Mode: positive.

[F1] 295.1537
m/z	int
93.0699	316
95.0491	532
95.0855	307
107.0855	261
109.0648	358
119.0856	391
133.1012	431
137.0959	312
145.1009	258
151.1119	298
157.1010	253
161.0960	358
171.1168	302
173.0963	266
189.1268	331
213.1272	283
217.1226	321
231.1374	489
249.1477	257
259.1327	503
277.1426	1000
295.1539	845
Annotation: The ion is C16H23O5+. Likely class: Prenol lipids. Estimated probability 1.00. It comes off at 315 s.
Fragment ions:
93.0699 C7H9+
95.0491 C6H7O+
95.0855 C7H11+
107.0855 C8H11+
109.0648 C7H9O+
119.0856 C9H11+
137.0959 C9H13O+
151.1119 C10H15O+
157.1010 C12H13+
161.0960 C11H13O+
171.1168 C13H15+
173.0963 C12H13O+
189.1268 C13H17O+
213.1272 C15H17O+ (CH6O4 lost)
217.1226 C14H17O2+ (C2H6O3 lost)
231.1374 C15H19O2+ (CH2O2 + H2O lost)
249.1477 C15H21O3+ (CH2O2 lost)
259.1327 C16H19O3+ (2 H2O lost)
277.1426 C16H21O4+ (H2O lost)
295.1539 precursor

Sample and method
Source given for the study: environmental samples
Acquired on: Q Exactive
Method: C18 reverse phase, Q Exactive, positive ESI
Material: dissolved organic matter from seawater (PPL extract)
Extract: solid phase extraction (PPL), methanol
Project: Lab ETNP 2017 and 2018
